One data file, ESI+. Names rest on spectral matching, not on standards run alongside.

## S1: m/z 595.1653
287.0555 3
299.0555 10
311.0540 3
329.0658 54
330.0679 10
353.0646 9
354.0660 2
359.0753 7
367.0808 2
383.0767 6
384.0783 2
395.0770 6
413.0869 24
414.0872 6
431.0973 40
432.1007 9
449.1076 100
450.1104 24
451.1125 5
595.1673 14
Ion formula C27H31O15+; adduct and structure open. Class: Flavonoids. Eluted at 3.6 min.
Annotated peaks: m/z 595.1673 C27H31O15+ precursor | m/z 449.1076 C21H21O11+ | m/z 431.0973 C21H19O10+ | m/z 413.0869 C21H17O9+ | m/z 383.0767 C20H15O8+ | m/z 359.0753 C18H15O8+ | m/z 353.0646 C19H13O7+ | m/z 329.0658 C17H13O7+ | m/z 299.0555 C16H11O6+

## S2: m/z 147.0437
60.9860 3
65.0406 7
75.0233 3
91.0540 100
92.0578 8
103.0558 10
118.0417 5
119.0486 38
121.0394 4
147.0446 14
Ion formula C9H7O2+; adduct and structure open. Eluted at 3.4 min.
Annotated peaks: m/z 147.0446 C9H7O2+ precursor | m/z 119.0486 C8H7O+ | m/z 91.0540 C7H7+

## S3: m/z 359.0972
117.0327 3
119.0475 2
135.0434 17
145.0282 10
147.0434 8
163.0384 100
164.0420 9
C15H19O10+; most likely C15H18O10 as [M+H]+. No structure assigned. Eluted at 1.8 min.
Structure candidates for C15H18O10 [M+H]+, most likely first: O=C(C=Cc1ccc(O)c(O)c1)OC(C(=O)O)C(O)C(O)C(O)CO (in silico), p=0.11 | O=C(C=Cc1ccc(O)c(O)c1)OC(=O)C(O)C(O)C(O)C(O)CO, p=0.09 | O=C(C=Cc1ccc(O)c(O)c1)OCC(O)C(O)C(O)C(O)C(=O)O (in silico), p=0.06 | O=C(C=Cc1ccc(O)c(O)c1)OOCC1OC(O)C(O)C(O)C1O, p=0.03 | something else, p=0.71
Annotated peaks: m/z 163.0384 C9H7O3+ | m/z 147.0434 C9H7O2+ | m/z 145.0282 C9H5O2+ | m/z 135.0434 C8H7O2+

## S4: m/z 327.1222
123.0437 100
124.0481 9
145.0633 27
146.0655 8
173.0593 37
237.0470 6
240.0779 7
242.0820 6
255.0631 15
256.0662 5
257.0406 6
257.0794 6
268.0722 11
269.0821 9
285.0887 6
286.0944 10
Ion formula C19H19O5+; adduct and structure open. Eluted at 5.3 min.
Annotated peaks: m/z 268.0722 C16H12O4+• | m/z 257.0794 C15H13O4+ | m/z 255.0631 C15H11O4+ | m/z 173.0593 C11H9O2+ | m/z 123.0437 C7H7O2+

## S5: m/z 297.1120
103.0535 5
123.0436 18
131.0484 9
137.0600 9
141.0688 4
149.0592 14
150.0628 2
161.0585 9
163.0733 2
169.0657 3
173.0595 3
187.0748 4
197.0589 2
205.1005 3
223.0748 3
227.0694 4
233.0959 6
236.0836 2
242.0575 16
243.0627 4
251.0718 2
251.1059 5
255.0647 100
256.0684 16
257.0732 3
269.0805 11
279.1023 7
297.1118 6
Ion formula C18H17O4+; adduct and structure open. Eluted at 4.4 min.
Annotated peaks: m/z 297.1118 C18H17O4+ precursor | m/z 269.0805 C16H13O4+ | m/z 255.0647 C15H11O4+ | m/z 251.1059 C17H15O2+ | m/z 242.0575 C14H10O4+• | m/z 233.0959 C17H13O+ | m/z 227.0694 C14H11O3+ | m/z 187.0748 C12H11O2+ | m/z 161.0585 C10H9O2+ | m/z 149.0592 C9H9O2+ | m/z 137.0600 C8H9O2+ | m/z 131.0484 C9H7O+ | m/z 123.0436 C7H7O2+ | m/z 103.0535 C8H7+

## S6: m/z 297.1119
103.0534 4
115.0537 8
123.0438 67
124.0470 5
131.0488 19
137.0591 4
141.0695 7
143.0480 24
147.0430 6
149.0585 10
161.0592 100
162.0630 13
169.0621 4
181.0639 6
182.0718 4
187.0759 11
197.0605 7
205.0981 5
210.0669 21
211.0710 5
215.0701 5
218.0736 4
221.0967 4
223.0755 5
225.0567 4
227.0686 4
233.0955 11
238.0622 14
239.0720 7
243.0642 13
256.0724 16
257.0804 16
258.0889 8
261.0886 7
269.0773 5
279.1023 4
Ion formula C18H17O4+; adduct and structure open. Eluted at 5.2 min.
Annotated peaks: m/z 257.0804 C15H13O4+ | m/z 256.0724 C15H12O4+• | m/z 243.0642 C14H11O4+ | m/z 238.0622 C15H10O3+• | m/z 233.0955 C17H13O+ | m/z 223.0755 C15H11O2+ | m/z 215.0701 C13H11O3+ | m/z 210.0669 C14H10O2+• | m/z 181.0639 C13H9O+ | m/z 161.0592 C10H9O2+ | m/z 149.0585 C9H9O2+ | m/z 147.0430 C9H7O2+ | m/z 143.0480 C10H7O+ | m/z 141.0695 C11H9+ | m/z 137.0591 C8H9O2+ | m/z 131.0488 C9H7O+ | m/z 123.0438 C7H7O2+ | m/z 115.0537 C9H7+ | m/z 103.0534 C8H7+

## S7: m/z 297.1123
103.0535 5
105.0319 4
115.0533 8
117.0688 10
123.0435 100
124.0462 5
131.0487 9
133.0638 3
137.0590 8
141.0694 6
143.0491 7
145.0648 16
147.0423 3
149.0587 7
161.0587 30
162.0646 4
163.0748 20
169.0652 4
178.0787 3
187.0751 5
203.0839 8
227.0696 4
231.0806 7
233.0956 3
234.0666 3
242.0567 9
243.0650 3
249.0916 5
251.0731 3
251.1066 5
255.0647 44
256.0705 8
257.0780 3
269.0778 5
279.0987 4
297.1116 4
Ion formula C18H17O4+; adduct and structure open. Eluted at 5.2 min.
Annotated peaks: m/z 297.1116 C18H17O4+ precursor | m/z 255.0647 C15H11O4+ | m/z 251.1066 C17H15O2+ | m/z 231.0806 C17H11O+ | m/z 203.0839 C16H11+ | m/z 187.0751 C12H11O2+ | m/z 163.0748 C10H11O2+ | m/z 161.0587 C10H9O2+ | m/z 149.0587 C9H9O2+ | m/z 145.0648 C10H9O+ | m/z 143.0491 C10H7O+ | m/z 141.0694 C11H9+ | m/z 137.0590 C8H9O2+ | m/z 131.0487 C9H7O+ | m/z 123.0435 C7H7O2+ | m/z 117.0688 C9H9+ | m/z 115.0533 C9H7+ | m/z 103.0535 C8H7+

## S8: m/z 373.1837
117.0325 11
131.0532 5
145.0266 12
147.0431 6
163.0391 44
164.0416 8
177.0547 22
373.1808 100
Not annotated. Eluted at 3.0 min.

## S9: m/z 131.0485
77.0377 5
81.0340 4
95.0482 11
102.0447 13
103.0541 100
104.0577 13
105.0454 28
Ion formula C9H7O+; adduct and structure open. Eluted at 4.4 min.
Annotated peaks: m/z 103.0541 C8H7+ | m/z 77.0377 C6H5+

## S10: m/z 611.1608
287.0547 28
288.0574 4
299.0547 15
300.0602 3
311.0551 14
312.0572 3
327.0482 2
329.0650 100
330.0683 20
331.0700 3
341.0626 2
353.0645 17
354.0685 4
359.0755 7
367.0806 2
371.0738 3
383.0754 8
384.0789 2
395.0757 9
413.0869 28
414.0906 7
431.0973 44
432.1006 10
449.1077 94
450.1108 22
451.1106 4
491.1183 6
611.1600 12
[M+H]+ of C27H30O16; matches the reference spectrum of O=c1cc(-c2ccc(O)c(O)c2)oc2c(C3OC(CO)C(O)C(O)C3OC3OC(CO)C(O)C(O)C3O)c(O)cc(O)c12. The isomer Meloside L (O=c1cc(-c2ccc(O)c(O)c2)oc2cc(O)c(C3OC(CO)C(O)C(O)C3OC3OC(CO)C(O)C(O)C3O)c(O)c12) fits about as well. Eluted at 3.5 min.
Annotated peaks: m/z 611.1600 C27H31O16+ precursor | m/z 491.1183 C23H23O12+ | m/z 449.1077 C21H21O11+ | m/z 431.0973 C21H19O10+ | m/z 413.0869 C21H17O9+ | m/z 383.0754 C20H15O8+ | m/z 367.0806 C20H15O7+ | m/z 359.0755 C18H15O8+ | m/z 353.0645 C19H13O7+ | m/z 329.0650 C17H13O7+ | m/z 311.0551 C17H11O6+ | m/z 299.0547 C16H11O6+ | m/z 287.0547 C15H11O6+

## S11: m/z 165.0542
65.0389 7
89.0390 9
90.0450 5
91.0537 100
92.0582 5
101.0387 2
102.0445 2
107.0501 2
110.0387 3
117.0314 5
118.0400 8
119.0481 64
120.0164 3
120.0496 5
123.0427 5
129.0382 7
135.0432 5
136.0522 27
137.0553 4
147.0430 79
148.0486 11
Ion formula C9H9O3+; adduct and structure open. Class: Cinnamic acids and derivatives. Eluted at 2.9 min.
Annotated peaks: m/z 147.0430 C9H7O2+ | m/z 136.0522 C8H8O2+• | m/z 135.0432 C8H7O2+ | m/z 123.0427 C7H7O2+ | m/z 119.0481 C8H7O+ | m/z 91.0537 C7H7+ | m/z 89.0390 C7H5+ | m/z 65.0389 C5H5+

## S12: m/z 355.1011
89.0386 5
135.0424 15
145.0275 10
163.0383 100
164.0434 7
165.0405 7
Level 2: Chlorogenic Acid | C16H18O9 | [M+H]+ | O=C(C=Cc1ccc(O)c(O)c1)OC1CC(O)(C(=O)O)CC(O)C1O Ambiguous: Cryptochlorogenic acid (O=C(C=Cc1ccc(O)c(O)c1)OC1C(O)CC(O)(C(=O)O)CC1O) fits too. Eluted at 2.2 min.
Annotated peaks: m/z 163.0383 C9H7O3+ | m/z 145.0275 C9H5O2+ | m/z 89.0386 C7H5+

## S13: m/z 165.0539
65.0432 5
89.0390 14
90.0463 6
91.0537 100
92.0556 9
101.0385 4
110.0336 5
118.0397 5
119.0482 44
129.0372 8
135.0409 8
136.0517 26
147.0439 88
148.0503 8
Ion formula C9H9O3+; adduct and structure open. Class: Cinnamic acids and derivatives. Eluted at 2.9 min.
Annotated peaks: m/z 147.0439 C9H7O2+ | m/z 136.0517 C8H8O2+• | m/z 119.0482 C8H7O+ | m/z 91.0537 C7H7+ | m/z 89.0390 C7H5+

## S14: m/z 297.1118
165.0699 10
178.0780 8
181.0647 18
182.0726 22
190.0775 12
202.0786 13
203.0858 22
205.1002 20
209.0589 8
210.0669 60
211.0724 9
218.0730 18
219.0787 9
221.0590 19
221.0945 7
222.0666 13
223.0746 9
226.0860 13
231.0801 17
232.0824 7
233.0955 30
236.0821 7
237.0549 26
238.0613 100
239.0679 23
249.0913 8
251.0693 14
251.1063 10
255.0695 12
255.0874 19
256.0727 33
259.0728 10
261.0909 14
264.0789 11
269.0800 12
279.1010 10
Ion formula C18H17O4+; adduct and structure open. Eluted at 5.6 min.
Annotated peaks: m/z 279.1010 C18H15O3+ | m/z 269.0800 C16H13O4+ | m/z 261.0909 C18H13O2+ | m/z 256.0727 C15H12O4+• | m/z 251.1063 C17H15O2+ | m/z 251.0693 C16H11O3+ | m/z 249.0913 C17H13O2+ | m/z 238.0613 C15H10O3+• | m/z 237.0549 C15H9O3+ | m/z 233.0955 C17H13O+ | m/z 231.0801 C17H11O+ | m/z 223.0746 C15H11O2+ | m/z 222.0666 C15H10O2+• | m/z 221.0945 C16H13O+ | m/z 221.0590 C15H9O2+ | m/z 218.0730 C16H10O+• | m/z 210.0669 C14H10O2+• | m/z 209.0589 C14H9O2+ | m/z 205.1002 C16H13+ | m/z 203.0858 C16H11+ | m/z 190.0775 C15H10+• | m/z 182.0726 C13H10O+• | m/z 181.0647 C13H9O+ | m/z 165.0699 C13H9+

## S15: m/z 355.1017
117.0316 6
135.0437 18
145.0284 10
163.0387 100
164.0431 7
Neutral formula C16H18O9 ([M+H]+); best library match Chlorogenic Acid, SMILES O=C(C=Cc1ccc(O)c(O)c1)OC1CC(O)(C(=O)O)CC(O)C1O. Ambiguous: Cryptochlorogenic acid (O=C(C=Cc1ccc(O)c(O)c1)OC1C(O)CC(O)(C(=O)O)CC1O) fits too. Compound class: Organooxygen compounds. Eluted at 2.3 min.
Annotated peaks: m/z 163.0387 C9H7O3+ | m/z 145.0284 C9H5O2+ | m/z 135.0437 C8H7O2+

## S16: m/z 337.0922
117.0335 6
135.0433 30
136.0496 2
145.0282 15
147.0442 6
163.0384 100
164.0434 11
C16H17O8+; most likely C16H16O8 as [M+H]+. No structure assigned. Class: Cinnamic acids and derivatives. Eluted at 3.3 min.
Structure candidates for C16H16O8 [M+H]+, most likely first: Dactylifric acid, O=C(C=Cc1ccc(O)c(O)c1)OC1C=C(C(=O)O)CC(O)C1O, p=0.14 | 3-Caffeoylquinic acid lactone, O=C(C=Cc1ccc(O)c(O)c1)OC1CC2(O)CC(OC2=O)C1O, p=0.09 | 4-o-caffeoylshikimic acid, O=C(C=Cc1ccc(O)c(O)c1)OC1C(O)C=C(C(=O)O)CC1O, p=0.07 | O=C(C=Cc1ccc(O)c(O)c1)OC12CC(O)C(O)C(C1)OC2=O, p=0.05 | something else, p=0.65
Annotated peaks: m/z 163.0384 C9H7O3+ | m/z 147.0442 C9H7O2+ | m/z 145.0282 C9H5O2+ | m/z 135.0433 C8H7O2+ | m/z 117.0335 C8H5O+

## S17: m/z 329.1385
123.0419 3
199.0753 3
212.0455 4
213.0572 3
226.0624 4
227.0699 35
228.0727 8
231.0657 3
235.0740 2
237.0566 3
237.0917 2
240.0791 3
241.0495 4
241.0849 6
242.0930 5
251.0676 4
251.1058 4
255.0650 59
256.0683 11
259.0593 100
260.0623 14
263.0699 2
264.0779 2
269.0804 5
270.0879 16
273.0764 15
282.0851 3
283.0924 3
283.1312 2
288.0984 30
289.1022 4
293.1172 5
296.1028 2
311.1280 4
Ion formula C19H21O5+; adduct and structure open. Eluted at 5.3 min.
Annotated peaks: m/z 293.1172 C19H17O3+ | m/z 288.0984 C16H16O5+• | m/z 273.0764 C15H13O5+ | m/z 270.0879 C16H14O4+• | m/z 269.0804 C16H13O4+ | m/z 259.0593 C14H11O5+ | m/z 255.0650 C15H11O4+ | m/z 251.1058 C17H15O2+ | m/z 241.0849 C15H13O3+ | m/z 227.0699 C14H11O3+

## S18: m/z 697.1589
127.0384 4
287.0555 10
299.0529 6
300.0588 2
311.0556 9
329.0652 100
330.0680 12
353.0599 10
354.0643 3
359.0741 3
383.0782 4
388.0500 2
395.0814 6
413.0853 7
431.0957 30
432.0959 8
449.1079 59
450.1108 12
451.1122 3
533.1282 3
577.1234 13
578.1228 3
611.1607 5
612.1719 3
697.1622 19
C30H33O19+; most likely C30H32O19 as [M+H]+. No structure assigned. Eluted at 3.6 min.
Structure candidates for C30H32O19 [M+H]+, most likely first: O=C(O)CC(=O)OCC1OC(OC2C(c3c(O)cc(O)c4c(=O)cc(-c5ccc(O)c(O)c5)oc34)OC(CO)C(O)C2O)C(O)C(O)C1O (in silico), p=0.15 | something else, p=0.85
Annotated peaks: m/z 697.1622 C30H33O19+ precursor | m/z 611.1607 C27H31O16+ | m/z 449.1079 C21H21O11+ | m/z 431.0957 C21H19O10+ | m/z 413.0853 C21H17O9+ | m/z 395.0814 C14H19O13+ | m/z 329.0652 C17H13O7+ | m/z 311.0556 C17H11O6+ | m/z 299.0529 C16H11O6+ | m/z 287.0555 C15H11O6+ | m/z 127.0384 C6H7O3+

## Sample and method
Source given for the study: food metagenome
Acquired on: maXis
Preparation in this study: Ethanol extraction of food; C18 reversed-phase UHPLC, Bruker maXis Impact QTOF, positive polarity LC-MS/MS.
Extract: ethanol
Method: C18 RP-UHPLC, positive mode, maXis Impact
Material: Betel_nut_leaf
Study: GFOP - Food - Plate23 candy complex
